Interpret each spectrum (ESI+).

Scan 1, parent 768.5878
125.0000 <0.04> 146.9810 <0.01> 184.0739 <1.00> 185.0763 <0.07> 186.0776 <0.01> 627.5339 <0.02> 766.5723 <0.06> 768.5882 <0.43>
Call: [M+H]+ of PC O-36:4, C44H82NO7P (rule-based lipid annotation). Sum composition; the individual chains are not resolved. Elutes at 17.0 min.

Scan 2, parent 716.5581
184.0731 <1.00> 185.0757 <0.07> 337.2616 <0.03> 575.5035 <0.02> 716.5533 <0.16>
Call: Likely formula C40H78NO7P ([M+H]+, ion C40H79NO7P+). Elutes at 16.9 min.

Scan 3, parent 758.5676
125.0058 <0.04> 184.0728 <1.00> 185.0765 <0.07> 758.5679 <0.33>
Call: Lipid PC 34:2 (C42H80NO8P, [M+H]+); chains and positions are not fixed. Elutes at 17.3 min.

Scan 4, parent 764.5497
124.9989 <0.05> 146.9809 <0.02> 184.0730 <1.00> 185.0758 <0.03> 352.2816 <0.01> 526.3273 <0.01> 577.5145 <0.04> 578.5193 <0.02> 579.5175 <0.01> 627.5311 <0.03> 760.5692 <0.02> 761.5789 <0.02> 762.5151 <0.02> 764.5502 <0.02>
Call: Not annotated. Elutes at 17.1 min.

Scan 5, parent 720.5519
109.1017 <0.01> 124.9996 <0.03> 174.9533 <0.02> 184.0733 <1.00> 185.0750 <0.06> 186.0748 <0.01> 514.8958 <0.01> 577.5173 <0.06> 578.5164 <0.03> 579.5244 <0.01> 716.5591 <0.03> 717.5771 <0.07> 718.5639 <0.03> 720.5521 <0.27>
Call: Lipid: PC 31:0 (C39H78NO8P, [M+H]+). Elutes at 17.1 min.
Assigned peaks: 720.5521: C39H79NO8P+ precursor; 577.5173: C37H69O4+

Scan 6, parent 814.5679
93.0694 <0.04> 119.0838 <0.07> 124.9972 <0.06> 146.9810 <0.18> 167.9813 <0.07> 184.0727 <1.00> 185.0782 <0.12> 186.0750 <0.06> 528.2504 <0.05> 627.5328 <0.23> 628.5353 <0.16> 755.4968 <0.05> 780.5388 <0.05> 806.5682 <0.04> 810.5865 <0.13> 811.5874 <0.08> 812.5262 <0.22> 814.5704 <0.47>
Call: The ion is C46H82NNaO7P+. Likely class: Glycerophospholipids. This ion alone may not settle the call. Elutes at 16.7 min.
Assigned peaks: 814.5704: C46H82NNaO7P+ precursor; 755.4968: C43H73NaO7P+; 167.9813: C4H4NNaO3P+

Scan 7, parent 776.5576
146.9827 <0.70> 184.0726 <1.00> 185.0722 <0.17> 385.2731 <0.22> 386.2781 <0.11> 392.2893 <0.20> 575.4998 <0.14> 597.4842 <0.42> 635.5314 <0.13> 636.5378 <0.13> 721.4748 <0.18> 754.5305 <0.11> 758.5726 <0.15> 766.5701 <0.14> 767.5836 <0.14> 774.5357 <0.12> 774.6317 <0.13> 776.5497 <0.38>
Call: The ion is C45H79NO7P+. Elutes at 16.7 min.
Assigned peaks: 776.5497: C45H79NO7P+ precursor; 636.5378: C42H70NO3+; 575.4998: C37H67O4+; 392.2893: C20H43NO4P+

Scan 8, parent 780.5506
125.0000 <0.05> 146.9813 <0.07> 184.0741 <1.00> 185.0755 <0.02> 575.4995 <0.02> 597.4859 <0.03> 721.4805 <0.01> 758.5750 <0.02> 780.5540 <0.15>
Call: Likely formula C44H78NO8P ([M+H]+, ion C44H79NO8P+). Elutes at 16.7 min.

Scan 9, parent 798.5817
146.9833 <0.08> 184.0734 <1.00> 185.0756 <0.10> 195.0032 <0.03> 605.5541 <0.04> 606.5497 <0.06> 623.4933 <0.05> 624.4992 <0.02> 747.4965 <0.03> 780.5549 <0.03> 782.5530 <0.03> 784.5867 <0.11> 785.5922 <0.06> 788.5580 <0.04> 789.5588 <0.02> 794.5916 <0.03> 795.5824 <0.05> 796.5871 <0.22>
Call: No annotation. Elutes at 16.6 min.

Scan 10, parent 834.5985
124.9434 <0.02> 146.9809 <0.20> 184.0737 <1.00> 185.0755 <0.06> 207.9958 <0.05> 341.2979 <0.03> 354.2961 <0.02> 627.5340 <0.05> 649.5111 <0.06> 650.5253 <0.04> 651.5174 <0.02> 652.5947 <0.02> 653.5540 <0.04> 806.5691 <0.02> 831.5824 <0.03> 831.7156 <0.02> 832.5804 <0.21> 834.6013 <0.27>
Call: Lipid PC 40:6 (C48H84NO8P, [M+H]+); chains and positions are not fixed. Elutes at 16.9 min.
Assigned peaks: 834.6013: C48H85NO8P+ precursor; 649.5111: C36H74O7P+; 627.5340: C41H71O4+

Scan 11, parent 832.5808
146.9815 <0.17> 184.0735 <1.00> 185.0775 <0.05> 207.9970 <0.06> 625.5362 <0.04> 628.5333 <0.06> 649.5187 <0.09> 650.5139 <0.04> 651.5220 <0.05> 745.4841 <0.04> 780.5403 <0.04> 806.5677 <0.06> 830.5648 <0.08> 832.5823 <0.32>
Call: Likely formula C48H82NO8P ([M+H]+, ion C48H83NO8P+). Elutes at 16.9 min.
Assigned peaks: 832.5823: C48H83NO8P+ precursor; 806.5677: C46H81NO8P+

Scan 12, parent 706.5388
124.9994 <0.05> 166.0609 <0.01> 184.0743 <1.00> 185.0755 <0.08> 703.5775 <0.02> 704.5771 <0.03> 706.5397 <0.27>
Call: Fragments are those of a phosphatidylcholine. Mass fits PC 30:0, C38H76NO8P, as [M+H]+. Elutes at 16.6 min.

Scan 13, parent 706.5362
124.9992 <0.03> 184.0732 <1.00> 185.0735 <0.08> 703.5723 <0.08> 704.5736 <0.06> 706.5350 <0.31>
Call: PC 30:0, C38H76NO8P, [M+H]+; phosphatidylcholine by its class-specific fragments. Elutes at 17.1 min.

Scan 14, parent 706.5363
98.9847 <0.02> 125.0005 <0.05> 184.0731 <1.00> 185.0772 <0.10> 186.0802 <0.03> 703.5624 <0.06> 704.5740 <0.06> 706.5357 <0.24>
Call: PC 30:0, C38H76NO8P, [M+H]+; phosphatidylcholine by its class-specific fragments. Elutes at 17.1 min.

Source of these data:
Source: Homo sapiens
Mass spectrometer: maXis
Study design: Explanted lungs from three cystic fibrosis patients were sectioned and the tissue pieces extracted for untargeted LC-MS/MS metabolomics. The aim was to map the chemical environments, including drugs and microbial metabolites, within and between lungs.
Run details: material: lung tissue; clinical group: cystic fibrosis; extract: ethyl acetate:methanol:water 2:2:1
Data set: Cystic Fibrosis Human lung tissue
Repository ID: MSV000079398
